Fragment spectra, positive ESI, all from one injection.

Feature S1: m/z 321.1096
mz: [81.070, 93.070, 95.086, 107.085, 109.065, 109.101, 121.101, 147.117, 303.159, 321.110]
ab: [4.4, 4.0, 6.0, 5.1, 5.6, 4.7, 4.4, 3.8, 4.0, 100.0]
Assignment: [M+Na]+ of C18H18O4: Enterolactone, O=C1OCC(Cc2cccc(O)c2)C1Cc1cccc(O)c1, or an isomer much like it. Class: Furanoid lignans. This ion alone may not settle the call. Retention 4.3 min.
Annotated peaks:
321.110 precursor
147.117 C11H15+
109.101 C8H13+
109.065 C7H9O+
107.085 C8H11+
95.086 C7H11+
93.070 C7H9+
81.070 C6H9+

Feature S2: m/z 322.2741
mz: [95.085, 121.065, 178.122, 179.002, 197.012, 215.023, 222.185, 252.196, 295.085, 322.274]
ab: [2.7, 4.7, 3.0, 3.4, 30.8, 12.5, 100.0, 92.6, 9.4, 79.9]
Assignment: Composition C20H36NO2+; not identified further. Retention 4.3 min.
Annotated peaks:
322.274 precursor
252.196 C15H26NO2+
222.185 C14H24NO+
121.065 C8H9O+
Possible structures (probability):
mestanolone, CC12CCC(=O)CC1CCC1C2CCC2(C)C1CCC2(C)O as [M+NH4]+ (0.07)
rosiptor, C=C1CCC2C(CN)C(C3(C)CCC(O)CC3CO)CCC12C as [M+H]+ (0.03)
not listed (0.90)

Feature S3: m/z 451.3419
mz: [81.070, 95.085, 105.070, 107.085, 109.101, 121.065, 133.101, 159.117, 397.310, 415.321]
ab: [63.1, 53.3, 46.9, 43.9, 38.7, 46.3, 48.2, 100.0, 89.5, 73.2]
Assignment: Composition C27H47O5+; not identified further. Class: Steroids and steroid derivatives. Retention 4.8 min.
Annotated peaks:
415.321 C27H43O3+
397.310 C27H41O2+
159.117 C12H15+
133.101 C10H13+
121.065 C8H9O+
109.101 C8H13+
107.085 C8H11+
105.070 C8H9+
95.085 C7H11+
81.070 C6H9+

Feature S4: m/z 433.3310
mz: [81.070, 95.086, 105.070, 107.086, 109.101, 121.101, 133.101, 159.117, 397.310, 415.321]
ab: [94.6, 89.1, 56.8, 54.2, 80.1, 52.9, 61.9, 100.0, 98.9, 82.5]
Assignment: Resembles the [M+H-H2O]+ spectrum of cholestan-6-oxo-3,5-diol (LMST01010126) (CC(C)CCCC(C)C1CCC2C3CC(=O)C4(O)CC(O)CCC4(C)C3CCC12C, m/z 401.3414); the precursor differs by +O2. 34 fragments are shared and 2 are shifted. Ion formula C27H45O4+. Probably two more oxygens; the site is not known. The formula is firmer than the structure. Retention 4.8 min.
Annotated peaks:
415.321 C27H43O3+
397.310 C27H41O2+
159.117 C12H15+
133.101 C10H13+
109.101 C8H13+
107.086 C8H11+
105.070 C8H9+
95.086 C7H11+
81.070 C6H9+

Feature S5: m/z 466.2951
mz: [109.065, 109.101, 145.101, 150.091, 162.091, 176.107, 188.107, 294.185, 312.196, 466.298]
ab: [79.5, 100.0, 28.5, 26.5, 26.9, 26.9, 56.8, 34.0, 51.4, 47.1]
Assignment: Composition C29H40NO4+; not identified further. Retention 4.9 min.
Annotated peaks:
466.298 precursor
312.196 C20H26NO2+
294.185 C20H24NO+
188.107 C12H14NO+
176.107 C11H14NO+
162.091 C10H12NO+
150.091 C9H12NO+
145.101 C11H13+
109.101 C8H13+
109.065 C7H9O+

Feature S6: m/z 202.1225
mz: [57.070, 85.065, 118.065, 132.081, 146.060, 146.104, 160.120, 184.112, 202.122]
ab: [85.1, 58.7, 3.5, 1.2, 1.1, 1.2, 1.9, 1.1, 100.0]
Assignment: Composition C13H16NO+; not identified further. Retention 4.9 min.
Annotated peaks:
202.122 precursor
118.065 C8H8N+
85.065 C5H9O+
57.070 C4H9+

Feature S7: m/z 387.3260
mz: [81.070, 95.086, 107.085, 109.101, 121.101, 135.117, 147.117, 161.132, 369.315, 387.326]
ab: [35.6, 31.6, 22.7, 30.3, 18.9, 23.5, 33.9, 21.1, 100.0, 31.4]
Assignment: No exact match. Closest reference: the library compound, CCOC(=O)CCC(C)C1CCC2C3CCC4CC(O)CCC4(C)C3CC(O)C12C ([M+H-H2O]+ 403.3207), shifted by -15.9949 (-O). (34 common, 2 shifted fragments) Ion formula C26H43O2+. The link is tentative. Retention 4.9 min.
Annotated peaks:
387.326 precursor
369.315 C26H41O+
161.132 C12H17+
147.117 C11H15+
135.117 C10H15+
109.101 C8H13+
107.085 C8H11+
95.086 C7H11+
81.070 C6H9+

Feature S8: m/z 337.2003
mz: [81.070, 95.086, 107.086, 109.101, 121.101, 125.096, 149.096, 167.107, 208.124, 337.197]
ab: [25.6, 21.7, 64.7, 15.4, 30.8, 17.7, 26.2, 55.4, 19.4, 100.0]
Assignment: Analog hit: FA 18:3;O2 | [M+H-H2O]+ | delta +43.9898 | +CO2. 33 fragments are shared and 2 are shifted. Ion formula C19H29O5+. Suggests a carboxyl group added. The scaffold is a hypothesis. Retention 5.0 min.
Annotated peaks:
337.197 precursor
167.107 C10H15O2+
149.096 C10H13O+
125.096 C8H13O+
109.101 C8H13+
107.086 C8H11+
95.086 C7H11+
81.070 C6H9+

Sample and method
Source given for the study: environmental samples
Acquired on: Q Exactive
Run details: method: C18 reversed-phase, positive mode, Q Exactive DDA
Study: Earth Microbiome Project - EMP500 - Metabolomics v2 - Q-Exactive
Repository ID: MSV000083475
